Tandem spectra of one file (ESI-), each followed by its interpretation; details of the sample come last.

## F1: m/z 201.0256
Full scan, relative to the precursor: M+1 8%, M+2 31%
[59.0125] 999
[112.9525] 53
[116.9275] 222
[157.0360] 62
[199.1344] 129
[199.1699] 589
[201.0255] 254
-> Unknown. Retention time: 217 s. CE 24.

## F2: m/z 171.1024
[72.0690] 84
[89.0230] 300
[125.0961] 123 <C8H13O- (loss of CH2O2)>
[127.1118] 413 <C8H15O- (loss of CO2)>
[144.9067] 99
[153.0912] 132 <C9H13O2- (loss of H2O)>
[169.1233] 148
[171.1019] 999 <precursor>
-> Composition C9H15O3-; not identified further. Retention time: 277 s. CE 24.

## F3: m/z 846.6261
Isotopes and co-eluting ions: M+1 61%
[211.2493] 247
[281.2489] 999 <C18H33O2->
[282.2521] 240
[283.2651] 401 <C18H35O2->
[681.7043] 226
[772.5795] 310
-> PC 18:0_18:1, C44H86NO8P, [M+CH3COO]-; phosphatidylcholine by its class-specific fragments. Retention time: 571 s. CE 24.

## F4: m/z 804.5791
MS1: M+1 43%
[111.9841] 133
[251.0735] 146 <C16H11O3->
[255.2337] 333 <C16H31O2->
[281.2496] 999 <C18H33O2->
[357.2869] 142
[416.2180] 142
[730.5786] 257 <C41H81NO7P- (loss of C2H2O3)>
-> [M+HCOO]- of PC 34:1, C42H82NO8P. Retention time: 580 s. CE 24.

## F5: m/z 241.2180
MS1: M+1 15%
[59.0124] 139 <C2H3O2- (loss of C13H26)>
[78.9578] 33
[100.9934] 38
[239.2029] 54
[241.2176] 999 <precursor>
-> Composition C15H29O2-; not identified further. Retention time: 116 s. CE 24.
Possible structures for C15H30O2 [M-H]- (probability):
- 0.05 Tridecyl acetate, CCCCCCCCCCCCCOC(C)=O
- 0.05 2,4,6,8-tetramethylundecanoic acid, CCCC(C)CC(C)CC(C)CC(C)C(=O)O
- 0.03 tridecan-5-yl acetate, CCCCCCCCC(CCCC)OC(C)=O
- 0.87 not listed

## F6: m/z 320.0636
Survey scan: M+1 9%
[59.0125] 307 <C2H3O2->
[110.0239] 999 <C5H4NO2->
[116.9279] 311
[128.0345] 625 <C5H6NO3- (loss of C6H8O7)>
[240.0515] 892 <C10H10NO6- (loss of CH4O4)>
[295.8784] 233
[301.2084] 244
-> Ion C11H14NO10-, likely [M-H]- of C11H15NO10; structure open. Class: Carboxylic acids and derivatives. Retention time: 51 s. CE 24.
Possible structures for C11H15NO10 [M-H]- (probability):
- 0.47 O=C(O)CCC(NC(=O)CC(O)(CC(=O)O)C(=O)O)C(=O)O
- 0.30 O=C(O)CCC(NC(=O)C(O)(CC(=O)O)CC(=O)O)C(=O)O
- 0.23 not listed

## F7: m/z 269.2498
[59.0124] 324 <C2H3O2->
[122.0319] 73
[186.9390] 106
[267.2346] 98
[269.2492] 999 <precursor>
-> Ion C17H33O2-, likely [M-H]- of C17H34O2; structure open. Retention time: 123 s. CE 24.
Possible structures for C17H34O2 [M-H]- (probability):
- 0.11 17-hydroxyheptadecanal, O=CCCCCCCCCCCCCCCCCO
- 0.06 heptadec-4-ene-1,2-diol, CCCCCCCCCCCCC=CCC(O)CO
- 0.83 not listed

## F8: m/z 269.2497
[59.0125] 437 <C2H3O2->
[92.0744] 76
[267.2328] 154
[269.2496] 999 <precursor>
-> Ion C17H33O2-, likely [M-H]- of C17H34O2; structure open. Retention time: 493 s. CE 24.

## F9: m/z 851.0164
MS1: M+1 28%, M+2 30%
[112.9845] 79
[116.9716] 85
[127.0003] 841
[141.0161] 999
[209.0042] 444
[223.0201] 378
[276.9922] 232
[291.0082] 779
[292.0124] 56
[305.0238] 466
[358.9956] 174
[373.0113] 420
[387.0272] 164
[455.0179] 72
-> Unknown. Retention time: 67 s. CE 24.

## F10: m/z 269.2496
[57.9769] 59
[59.0126] 468 <C2H3O2->
[59.0839] 57
[237.8708] 117
[267.2334] 123
[269.2490] 999 <precursor>
-> Ion C17H33O2-, likely [M-H]- of C17H34O2; structure open. Retention time: 385 s. CE 24.
Possible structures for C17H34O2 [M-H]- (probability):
- 0.09 17-hydroxyheptadecanal, O=CCCCCCCCCCCCCCCCCO
- 0.05 heptadec-8-ene-1,2-diol, CCCCCCCCC=CCCCCCC(O)CO
- 0.86 not listed

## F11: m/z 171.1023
[59.0122] 101
[83.0237] 71
[89.0231] 118 <C3H5O3- (loss of C6H10)>
[111.0196] 86
[127.0750] 95
[127.1117] 290 <C8H15O- (loss of CO2)>
[153.0909] 119 <C9H13O2- (loss of H2O)>
[171.1020] 999 <precursor>
-> Composition C9H15O3-; not identified further. Retention time: 255 s. CE 24.

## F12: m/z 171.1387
[89.0231] 110
[125.0962] 171 <C8H13O- (loss of C2H6O)>
[127.1119] 303 <C8H15O- (loss of C2H4O)>
[143.9511] 85
[153.0911] 138
[171.1384] 999 <precursor>
-> Ion C10H19O2-, likely [M-H]- of C10H20O2; structure open. Retention time: 216 s. CE 24.
Possible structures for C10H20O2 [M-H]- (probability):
- 0.28 Capric acid, CCCCCCCCCC(=O)O
- 0.03 2-ethyl-2,5-dimethylhexanoic acid, CCC(C)(CCC(C)C)C(=O)O
- 0.69 not listed

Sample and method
Organism: Homo sapiens
Instrument: Thermo Q Exactive Orbitrap
Preparation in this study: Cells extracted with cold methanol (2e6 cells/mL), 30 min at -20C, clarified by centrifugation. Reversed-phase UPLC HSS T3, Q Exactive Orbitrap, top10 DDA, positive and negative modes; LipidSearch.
Sample: strain: mobilized peripheral blood CD34+ cells; material: cultured cells; group: mPB-CD34+; chromatography: Reversed phase; ACQUITY UPLC HSS T3 (150 x 2.1mm,1.8um)
Data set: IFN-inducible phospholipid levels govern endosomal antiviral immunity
